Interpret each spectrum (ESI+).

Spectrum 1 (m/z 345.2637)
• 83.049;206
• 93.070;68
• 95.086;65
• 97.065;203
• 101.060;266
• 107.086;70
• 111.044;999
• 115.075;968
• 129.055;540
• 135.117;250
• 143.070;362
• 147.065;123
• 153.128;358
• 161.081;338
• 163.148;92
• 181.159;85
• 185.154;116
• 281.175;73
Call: Ion C19H37O5+, likely [M+H]+ of C19H36O5; structure open. Observed at 629 s.
Annotated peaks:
  83.049 C5H7O+
  93.070 C7H9+
  95.086 C7H11+
  97.065 C6H9O+
  101.060 C5H9O2+
  107.086 C8H11+
  111.044 C6H7O2+
  115.075 C6H11O2+
  129.055 C6H9O3+
  135.117 C10H15+
  143.070 C7H11O3+
  147.065 C6H11O4+
  153.128 C10H17O+
  161.081 C7H13O4+
  163.148 C12H19+
  181.159 C12H21O+
  185.154 C11H21O2+

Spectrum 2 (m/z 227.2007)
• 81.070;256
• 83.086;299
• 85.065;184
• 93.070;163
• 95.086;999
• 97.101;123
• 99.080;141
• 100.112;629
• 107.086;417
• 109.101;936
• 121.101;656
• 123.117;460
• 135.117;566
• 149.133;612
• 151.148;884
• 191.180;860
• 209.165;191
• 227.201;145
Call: Ion C14H27O2+, likely [M+H]+ of C14H26O2; structure open. Observed at 588 s.
Annotated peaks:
  81.070 C6H9+
  83.086 C6H11+
  85.065 C5H9O+
  93.070 C7H9+
  95.086 C7H11+
  97.101 C7H13+
  99.080 C6H11O+
  107.086 C8H11+
  109.101 C8H13+
  121.101 C9H13+
  123.117 C9H15+
  149.133 C11H17+
  151.148 C11H19+
  191.180 C14H23+
  227.201 C14H27O2+ (precursor)

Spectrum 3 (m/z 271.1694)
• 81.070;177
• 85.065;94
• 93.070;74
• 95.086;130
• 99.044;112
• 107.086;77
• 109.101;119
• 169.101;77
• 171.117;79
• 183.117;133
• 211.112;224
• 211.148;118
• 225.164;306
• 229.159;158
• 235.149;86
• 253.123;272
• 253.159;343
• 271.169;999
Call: Composition C18H23O2+; not identified further. Observed at 592 s.
Annotated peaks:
  81.070 C6H9+
  85.065 C5H9O+
  93.070 C7H9+
  95.086 C7H11+
  99.044 C5H7O2+
  107.086 C8H11+
  109.101 C8H13+
  169.101 C13H13+
  171.117 C13H15+
  183.117 C14H15+
  211.112 C15H15O+
  211.148 C16H19+
  225.164 C17H21+
  229.159 C16H21O+
  235.149 C18H19+
  253.159 C18H21O+
  271.169 C18H23O2+ (precursor)

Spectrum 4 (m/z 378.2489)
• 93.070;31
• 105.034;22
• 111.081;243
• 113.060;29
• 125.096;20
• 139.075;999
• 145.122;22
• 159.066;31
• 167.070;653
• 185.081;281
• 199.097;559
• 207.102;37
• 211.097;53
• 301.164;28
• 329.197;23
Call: Ion C18H36NO7+, likely [M+NH4]+ of C18H32O7; structure open. Observed at 580 s.
Annotated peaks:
  111.081 C7H11O+
  139.075 C8H11O2+
  167.070 C9H11O3+
  185.081 C9H13O4+
  199.097 C10H15O4+

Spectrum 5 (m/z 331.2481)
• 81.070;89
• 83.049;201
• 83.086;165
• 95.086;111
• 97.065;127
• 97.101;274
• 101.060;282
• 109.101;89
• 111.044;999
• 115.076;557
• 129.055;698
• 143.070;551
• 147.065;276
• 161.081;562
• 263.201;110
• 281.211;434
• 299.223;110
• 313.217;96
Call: Ion C18H35O5+, likely [M+H]+ of C18H34O5; structure open. Observed at 613 s.
Annotated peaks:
  81.070 C6H9+
  83.049 C5H7O+
  83.086 C6H11+
  95.086 C7H11+
  97.065 C6H9O+
  97.101 C7H13+
  101.060 C5H9O2+
  109.101 C8H13+
  111.044 C6H7O2+
  115.076 C6H11O2+
  129.055 C6H9O3+
  143.070 C7H11O3+
  147.065 C6H11O4+
  161.081 C7H13O4+
  263.201 C17H27O2+
  281.211 C17H29O3+

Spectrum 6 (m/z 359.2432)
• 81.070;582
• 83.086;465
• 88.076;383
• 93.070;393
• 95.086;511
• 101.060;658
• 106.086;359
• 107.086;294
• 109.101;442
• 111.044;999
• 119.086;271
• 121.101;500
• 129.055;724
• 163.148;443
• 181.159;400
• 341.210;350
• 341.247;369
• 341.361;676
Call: Ion C19H35O6+, likely [M+H]+ of C19H34O6; structure open. Class: Fatty Acyls. Observed at 623 s.
Annotated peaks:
  81.070 C6H9+
  83.086 C6H11+
  93.070 C7H9+
  95.086 C7H11+
  101.060 C5H9O2+
  107.086 C8H11+
  109.101 C8H13+
  111.044 C6H7O2+
  119.086 C9H11+
  121.101 C9H13+
  129.055 C6H9O3+
  163.148 C12H19+
  181.159 C12H21O+

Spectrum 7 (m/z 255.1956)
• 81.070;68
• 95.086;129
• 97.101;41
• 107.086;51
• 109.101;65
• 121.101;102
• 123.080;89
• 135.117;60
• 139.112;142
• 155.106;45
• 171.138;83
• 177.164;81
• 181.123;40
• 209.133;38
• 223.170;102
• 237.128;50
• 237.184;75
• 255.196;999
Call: Composition C15H27O3+; not identified further. Observed at 615 s.
Annotated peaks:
  81.070 C6H9+
  95.086 C7H11+
  97.101 C7H13+
  107.086 C8H11+
  109.101 C8H13+
  121.101 C9H13+
  123.080 C8H11O+
  135.117 C10H15+
  139.112 C9H15O+
  155.106 C9H15O2+
  171.138 C10H19O2+
  177.164 C13H21+
  181.123 C11H17O2+
  223.170 C14H23O2+
  237.184 C15H25O2+
  255.196 C15H27O3+ (precursor)

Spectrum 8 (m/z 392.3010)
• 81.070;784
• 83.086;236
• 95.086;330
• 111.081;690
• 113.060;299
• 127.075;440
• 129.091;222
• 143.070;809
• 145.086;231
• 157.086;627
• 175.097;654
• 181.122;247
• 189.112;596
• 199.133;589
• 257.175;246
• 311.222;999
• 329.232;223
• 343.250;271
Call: Ion C20H42NO6+, likely [M+NH4]+ of C20H38O6; structure open. Class: Fatty Acyls. Observed at 648 s.
Annotated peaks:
  81.070 C6H9+
  83.086 C6H11+
  95.086 C7H11+
  111.081 C7H11O+
  113.060 C6H9O2+
  127.075 C7H11O2+
  129.091 C7H13O2+
  143.070 C7H11O3+
  145.086 C7H13O3+
  157.086 C8H13O3+
  175.097 C8H15O4+
  181.122 C11H17O2+
  189.112 C9H17O4+
  199.133 C11H19O3+
  311.222 C18H31O4+
  329.232 C18H33O5+

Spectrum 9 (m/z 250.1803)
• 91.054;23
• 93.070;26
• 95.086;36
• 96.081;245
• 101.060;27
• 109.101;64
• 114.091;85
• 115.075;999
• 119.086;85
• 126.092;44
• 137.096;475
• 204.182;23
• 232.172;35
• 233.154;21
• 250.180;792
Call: Composition C15H24NO2+; not identified further. Observed at 579 s.
Annotated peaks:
  96.081 C6H10N+
  109.101 C8H13+
  114.091 C6H12NO+
  115.075 C6H11O2+
  119.086 C9H11+
  126.092 C7H12NO+
  137.096 C9H13O+
  250.180 C15H24NO2+ (precursor)

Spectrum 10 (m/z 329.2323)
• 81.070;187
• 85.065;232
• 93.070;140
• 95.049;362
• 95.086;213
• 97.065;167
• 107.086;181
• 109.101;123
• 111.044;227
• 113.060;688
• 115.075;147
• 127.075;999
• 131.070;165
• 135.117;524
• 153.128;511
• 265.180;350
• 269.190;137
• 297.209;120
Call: Composition C18H33O5+; not identified further. Observed at 638 s.
Annotated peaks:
  81.070 C6H9+
  85.065 C5H9O+
  93.070 C7H9+
  95.049 C6H7O+
  95.086 C7H11+
  97.065 C6H9O+
  107.086 C8H11+
  109.101 C8H13+
  111.044 C6H7O2+
  113.060 C6H9O2+
  115.075 C6H11O2+
  127.075 C7H11O2+
  131.070 C6H11O3+
  135.117 C10H15+
  153.128 C10H17O+
  265.180 C16H25O3+

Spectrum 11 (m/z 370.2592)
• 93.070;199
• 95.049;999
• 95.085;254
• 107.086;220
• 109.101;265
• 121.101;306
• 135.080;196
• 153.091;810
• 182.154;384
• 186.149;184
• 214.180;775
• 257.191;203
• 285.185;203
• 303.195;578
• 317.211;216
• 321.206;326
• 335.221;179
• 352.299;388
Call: Composition C20H36NO5+; not identified further. Observed at 589 s.
Annotated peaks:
  93.070 C7H9+
  95.049 C6H7O+
  95.085 C7H11+
  107.086 C8H11+
  109.101 C8H13+
  121.101 C9H13+
  135.080 C9H11O+
  153.091 C9H13O2+
  182.154 C11H20NO+
  186.149 C10H20NO2+
  214.180 C12H24NO2+
  257.191 C18H25O+
  285.185 C19H25O2+
  303.195 C19H27O3+
  317.211 C20H29O3+
  321.206 C19H29O4+

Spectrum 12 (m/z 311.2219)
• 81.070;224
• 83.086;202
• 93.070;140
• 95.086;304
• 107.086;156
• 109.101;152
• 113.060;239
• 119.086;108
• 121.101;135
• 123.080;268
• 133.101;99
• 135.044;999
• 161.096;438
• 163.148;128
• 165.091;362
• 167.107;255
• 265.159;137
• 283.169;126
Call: Composition C18H31O4+; not identified further. Observed at 624 s.
Annotated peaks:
  81.070 C6H9+
  83.086 C6H11+
  93.070 C7H9+
  95.086 C7H11+
  107.086 C8H11+
  109.101 C8H13+
  113.060 C6H9O2+
  119.086 C9H11+
  121.101 C9H13+
  123.080 C8H11O+
  133.101 C10H13+
  135.044 C8H7O2+
  161.096 C11H13O+
  163.148 C12H19+
  165.091 C10H13O2+
  167.107 C10H15O2+

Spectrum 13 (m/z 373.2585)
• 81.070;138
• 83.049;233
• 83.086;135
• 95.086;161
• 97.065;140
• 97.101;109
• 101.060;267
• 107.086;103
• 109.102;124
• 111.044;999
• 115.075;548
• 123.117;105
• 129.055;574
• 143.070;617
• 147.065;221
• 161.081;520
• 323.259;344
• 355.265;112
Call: Ion C20H37O6+, likely [M+H]+ of C20H36O6; structure open. Class: Fatty Acyls. Observed at 652 s.
Annotated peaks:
  81.070 C6H9+
  83.049 C5H7O+
  83.086 C6H11+
  95.086 C7H11+
  97.065 C6H9O+
  97.101 C7H13+
  101.060 C5H9O2+
  107.086 C8H11+
  109.102 C8H13+
  111.044 C6H7O2+
  115.075 C6H11O2+
  123.117 C9H15+
  129.055 C6H9O3+
  143.070 C7H11O3+
  147.065 C6H11O4+
  161.081 C7H13O4+

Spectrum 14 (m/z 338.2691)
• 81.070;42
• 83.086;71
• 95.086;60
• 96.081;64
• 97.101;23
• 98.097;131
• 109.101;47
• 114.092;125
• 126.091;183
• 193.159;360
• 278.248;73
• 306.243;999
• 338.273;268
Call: Ion C20H36NO3+, likely [M+H]+ of C20H35NO3; structure open. Observed at 649 s.
Annotated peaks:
  81.070 C6H9+
  83.086 C6H11+
  95.086 C7H11+
  96.081 C6H10N+
  98.097 C6H12N+
  109.101 C8H13+
  114.092 C6H12NO+
  126.091 C7H12NO+
  193.159 C13H21O+
  278.248 C18H32NO+
  306.243 C19H32NO2+
  338.273 C20H36NO3+ (precursor)

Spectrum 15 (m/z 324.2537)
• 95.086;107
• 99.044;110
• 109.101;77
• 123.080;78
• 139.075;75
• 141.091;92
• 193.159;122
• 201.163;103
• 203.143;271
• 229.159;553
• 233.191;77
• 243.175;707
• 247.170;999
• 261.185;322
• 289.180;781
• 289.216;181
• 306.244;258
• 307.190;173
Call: Ion C19H34NO3+, likely [M+NH4]+ of C19H30O3; structure open. Observed at 608 s.
Structure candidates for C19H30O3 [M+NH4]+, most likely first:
  13% Oxandrolone, CC12COC(=O)CC1CCC1C2CCC2(C)C1CCC2(C)O
  9% CC12CCC(=O)OC1CCC1C2CCC2(C)C1CCC2(C)O
  78% other
Annotated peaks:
  95.086 C7H11+
  99.044 C5H7O2+
  109.101 C8H13+
  123.080 C8H11O+
  139.075 C8H11O2+
  141.091 C8H13O2+
  193.159 C13H21O+
  229.159 C16H21O+
  233.191 C16H25O+
  243.175 C17H23O+
  247.170 C16H23O2+
  261.185 C17H25O2+
  289.216 C19H29O2+

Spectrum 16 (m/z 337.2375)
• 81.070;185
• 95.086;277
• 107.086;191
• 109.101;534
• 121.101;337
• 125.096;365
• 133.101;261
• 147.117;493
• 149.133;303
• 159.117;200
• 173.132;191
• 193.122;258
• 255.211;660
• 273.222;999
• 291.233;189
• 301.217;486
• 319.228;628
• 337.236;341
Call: Composition C20H33O4+; not identified further. Observed at 614 s.
Annotated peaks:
  81.070 C6H9+
  95.086 C7H11+
  107.086 C8H11+
  109.101 C8H13+
  121.101 C9H13+
  125.096 C8H13O+
  133.101 C10H13+
  147.117 C11H15+
  149.133 C11H17+
  159.117 C12H15+
  173.132 C13H17+
  193.122 C12H17O2+
  255.211 C19H27+
  273.222 C19H29O+
  291.233 C19H31O2+
  301.217 C20H29O2+
  319.228 C20H31O3+
  337.236 C20H33O4+ (precursor)

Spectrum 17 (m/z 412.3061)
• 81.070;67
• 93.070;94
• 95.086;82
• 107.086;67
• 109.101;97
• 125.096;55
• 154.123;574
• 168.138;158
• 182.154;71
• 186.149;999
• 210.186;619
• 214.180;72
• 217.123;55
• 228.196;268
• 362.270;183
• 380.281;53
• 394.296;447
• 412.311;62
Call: Ion C23H42NO5+, likely [M+H]+ of C23H41NO5; structure open. Observed at 605 s.
Annotated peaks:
  81.070 C6H9+
  93.070 C7H9+
  95.086 C7H11+
  107.086 C8H11+
  109.101 C8H13+
  125.096 C8H13O+
  154.123 C9H16NO+
  168.138 C10H18NO+
  182.154 C11H20NO+
  186.149 C10H20NO2+
  210.186 C13H24NO+
  214.180 C12H24NO2+
  217.123 C14H17O2+
  228.196 C13H26NO2+
  362.270 C22H36NO3+
  380.281 C22H38NO4+
  394.296 C23H40NO4+

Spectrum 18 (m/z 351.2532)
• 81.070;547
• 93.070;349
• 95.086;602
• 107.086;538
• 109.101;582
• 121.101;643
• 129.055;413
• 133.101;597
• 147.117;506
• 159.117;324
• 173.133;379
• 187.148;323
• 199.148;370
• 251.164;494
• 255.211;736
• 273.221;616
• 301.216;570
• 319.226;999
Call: Ion C21H35O4+, likely [M+H]+ of C21H34O4; structure open. Class: Prenol lipids. Observed at 615 s.
Annotated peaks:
  81.070 C6H9+
  93.070 C7H9+
  95.086 C7H11+
  107.086 C8H11+
  109.101 C8H13+
  121.101 C9H13+
  129.055 C6H9O3+
  133.101 C10H13+
  147.117 C11H15+
  159.117 C12H15+
  173.133 C13H17+
  187.148 C14H19+
  251.164 C15H23O3+
  255.211 C19H27+
  273.221 C19H29O+
  301.216 C20H29O2+
  319.226 C20H31O3+

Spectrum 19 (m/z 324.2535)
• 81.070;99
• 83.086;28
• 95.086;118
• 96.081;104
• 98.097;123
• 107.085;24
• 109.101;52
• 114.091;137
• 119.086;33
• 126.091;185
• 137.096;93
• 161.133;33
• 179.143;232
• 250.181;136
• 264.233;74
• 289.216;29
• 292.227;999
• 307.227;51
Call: Composition C19H34NO3+; not identified further. Observed at 636 s.
Annotated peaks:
  81.070 C6H9+
  95.086 C7H11+
  96.081 C6H10N+
  98.097 C6H12N+
  109.101 C8H13+
  114.091 C6H12NO+
  126.091 C7H12NO+
  137.096 C9H13O+
  179.143 C12H19O+
  250.181 C15H24NO2+
  264.233 C17H30NO+
  292.227 C18H30NO2+
  307.227 C19H31O3+

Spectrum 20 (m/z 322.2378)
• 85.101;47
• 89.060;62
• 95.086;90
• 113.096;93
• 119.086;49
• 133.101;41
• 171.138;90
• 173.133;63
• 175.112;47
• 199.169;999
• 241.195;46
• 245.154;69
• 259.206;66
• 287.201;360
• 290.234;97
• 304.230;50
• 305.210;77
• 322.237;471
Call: Tentative composition C19H32NO3+. This ion alone may not settle the call. Observed at 599 s.
Annotated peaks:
  85.101 C6H13+
  95.086 C7H11+
  113.096 C7H13O+
  119.086 C9H11+
  133.101 C10H13+
  171.138 C10H19O2+
  173.133 C13H17+
  175.112 C12H15O+
  199.169 C12H23O2+
  241.195 C18H25+
  245.154 C16H21O2+
  259.206 C18H27O+
  287.201 C19H27O2+
  305.210 C19H29O3+
  322.237 C19H32NO3+ (precursor)

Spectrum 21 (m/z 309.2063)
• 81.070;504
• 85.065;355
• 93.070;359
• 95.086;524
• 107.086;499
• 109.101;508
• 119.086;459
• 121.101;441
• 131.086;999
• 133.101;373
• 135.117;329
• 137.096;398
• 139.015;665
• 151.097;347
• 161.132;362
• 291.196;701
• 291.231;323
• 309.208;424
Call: Composition C18H29O4+; not identified further. Observed at 612 s.
Annotated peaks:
  81.070 C6H9+
  85.065 C5H9O+
  93.070 C7H9+
  95.086 C7H11+
  107.086 C8H11+
  109.101 C8H13+
  119.086 C9H11+
  121.101 C9H13+
  131.086 C10H11+
  133.101 C10H13+
  135.117 C10H15+
  137.096 C9H13O+
  151.097 C6H15O4+
  161.132 C12H17+
  291.196 C18H27O3+
  309.208 C18H29O4+ (precursor)

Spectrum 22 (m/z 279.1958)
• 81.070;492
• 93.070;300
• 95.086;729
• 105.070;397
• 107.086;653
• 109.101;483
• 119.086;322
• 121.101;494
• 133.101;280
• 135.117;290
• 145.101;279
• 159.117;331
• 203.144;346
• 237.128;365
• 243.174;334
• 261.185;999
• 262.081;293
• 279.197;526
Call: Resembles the [M+H-H2O]+ spectrum of 5-hydroxyculmorin (CC1(C)C(O)CCC2(C)C3C(O)CC2(C)C(O)C31, m/z 237.1849); the precursor differs by +C2H2O. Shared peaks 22, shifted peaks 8. That gives C17H27O3+. Likely change: an acetyl group added. The link is tentative. Observed at 590 s.
Annotated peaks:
  81.070 C6H9+
  93.070 C7H9+
  95.086 C7H11+
  105.070 C8H9+
  107.086 C8H11+
  109.101 C8H13+
  119.086 C9H11+
  121.101 C9H13+
  133.101 C10H13+
  135.117 C10H15+
  145.101 C11H13+
  159.117 C12H15+
  203.144 C14H19O+
  243.174 C17H23O+
  261.185 C17H25O2+
  279.197 C17H27O3+ (precursor)

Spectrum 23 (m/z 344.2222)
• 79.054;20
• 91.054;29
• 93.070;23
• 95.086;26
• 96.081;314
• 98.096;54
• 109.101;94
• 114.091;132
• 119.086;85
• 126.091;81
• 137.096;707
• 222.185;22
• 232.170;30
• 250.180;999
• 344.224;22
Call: Composition C21H30NO3+; not identified further. Observed at 625 s.
Annotated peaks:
  96.081 C6H10N+
  98.096 C6H12N+
  109.101 C8H13+
  114.091 C6H12NO+
  119.086 C9H11+
  126.091 C7H12NO+
  137.096 C9H13O+
  250.180 C15H24NO2+
  344.224 C21H30NO3+ (precursor)

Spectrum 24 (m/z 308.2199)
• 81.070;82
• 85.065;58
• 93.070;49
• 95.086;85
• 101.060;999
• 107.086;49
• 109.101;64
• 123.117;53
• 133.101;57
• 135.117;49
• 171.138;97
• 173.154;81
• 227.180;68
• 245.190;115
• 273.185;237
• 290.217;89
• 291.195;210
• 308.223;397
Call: Composition C16H31NNaO3+; not identified further. This ion alone may not settle the call. Observed at 603 s.
Annotated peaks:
  81.070 C6H9+
  85.065 C5H9O+
  93.070 C7H9+
  95.086 C7H11+
  101.060 C5H9O2+
  107.086 C8H11+
  109.101 C8H13+
  123.117 C9H15+
  133.101 C10H13+
  135.117 C10H15+
  171.138 C10H19O2+
  173.154 C10H21O2+
  308.223 C16H31NNaO3+ (precursor)

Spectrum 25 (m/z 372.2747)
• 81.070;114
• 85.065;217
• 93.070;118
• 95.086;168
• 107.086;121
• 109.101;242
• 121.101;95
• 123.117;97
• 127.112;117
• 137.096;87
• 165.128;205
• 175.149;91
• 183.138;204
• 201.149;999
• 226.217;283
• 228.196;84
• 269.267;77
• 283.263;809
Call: Composition C20H38NO5+; not identified further. Observed at 612 s.
Annotated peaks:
  81.070 C6H9+
  85.065 C5H9O+
  93.070 C7H9+
  95.086 C7H11+
  107.086 C8H11+
  109.101 C8H13+
  121.101 C9H13+
  123.117 C9H15+
  127.112 C8H15O+
  137.096 C9H13O+
  165.128 C11H17O+
  175.149 C13H19+
  183.138 C11H19O2+
  201.149 C11H21O3+
  226.217 C14H28NO+
  228.196 C13H26NO2+
  283.263 C18H35O2+

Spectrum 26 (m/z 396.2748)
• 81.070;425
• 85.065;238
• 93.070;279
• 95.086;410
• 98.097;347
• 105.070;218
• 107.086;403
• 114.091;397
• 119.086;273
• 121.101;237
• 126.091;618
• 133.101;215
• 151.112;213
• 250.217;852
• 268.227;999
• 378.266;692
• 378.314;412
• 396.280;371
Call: Composition C22H38NO5+; not identified further. Observed at 600 s.
Annotated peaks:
  81.070 C6H9+
  85.065 C5H9O+
  93.070 C7H9+
  95.086 C7H11+
  98.097 C6H12N+
  105.070 C8H9+
  107.086 C8H11+
  114.091 C6H12NO+
  119.086 C9H11+
  121.101 C9H13+
  126.091 C7H12NO+
  133.101 C10H13+
  151.112 C10H15O+
  250.217 C16H28NO+
  268.227 C16H30NO2+
  396.280 C22H38NO5+ (precursor)

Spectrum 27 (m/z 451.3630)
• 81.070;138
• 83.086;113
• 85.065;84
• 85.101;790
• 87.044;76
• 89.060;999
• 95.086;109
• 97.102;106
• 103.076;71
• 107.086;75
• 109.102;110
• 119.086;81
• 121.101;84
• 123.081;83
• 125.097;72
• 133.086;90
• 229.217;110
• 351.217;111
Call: Ion C24H51O7+, likely [M+H]+ of C24H50O7; structure open. Observed at 651 s.
Annotated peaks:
  81.070 C6H9+
  83.086 C6H11+
  85.065 C5H9O+
  85.101 C6H13+
  87.044 C4H7O2+
  95.086 C7H11+
  97.102 C7H13+
  103.076 C5H11O2+
  107.086 C8H11+
  109.102 C8H13+
  119.086 C9H11+
  121.101 C9H13+
  123.081 C8H11O+
  125.097 C8H13O+
  229.217 C14H29O2+

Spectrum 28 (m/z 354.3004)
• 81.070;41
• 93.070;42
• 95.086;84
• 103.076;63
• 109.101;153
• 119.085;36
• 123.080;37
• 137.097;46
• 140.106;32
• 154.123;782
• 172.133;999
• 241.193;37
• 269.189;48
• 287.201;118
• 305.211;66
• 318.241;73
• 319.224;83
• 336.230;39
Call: Ion C21H40NO3+, likely [M+H]+ of C21H39NO3; structure open. Observed at 642 s.
Structure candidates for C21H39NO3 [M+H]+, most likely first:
  50% 2-[1-[(dodecanoylamino)methyl]cyclohexyl]acetic acid, CCCCCCCCCCCC(=O)NCC1(CC(=O)O)CCCCC1
  50% other
Annotated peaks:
  81.070 C6H9+
  93.070 C7H9+
  95.086 C7H11+
  103.076 C5H11O2+
  109.101 C8H13+
  137.097 C9H13O+
  154.123 C9H16NO+
  172.133 C9H18NO2+

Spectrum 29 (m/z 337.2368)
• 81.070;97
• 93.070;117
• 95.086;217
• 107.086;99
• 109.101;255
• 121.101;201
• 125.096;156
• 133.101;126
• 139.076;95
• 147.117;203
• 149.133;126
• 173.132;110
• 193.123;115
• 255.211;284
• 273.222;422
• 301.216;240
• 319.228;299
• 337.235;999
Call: No annotation. Observed at 586 s.

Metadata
Source given for the study: environmental samples
Acquired on: Q Exactive
Sample: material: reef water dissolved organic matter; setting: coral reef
Dataset: Moorea2021 Diel PearlJam Recharge
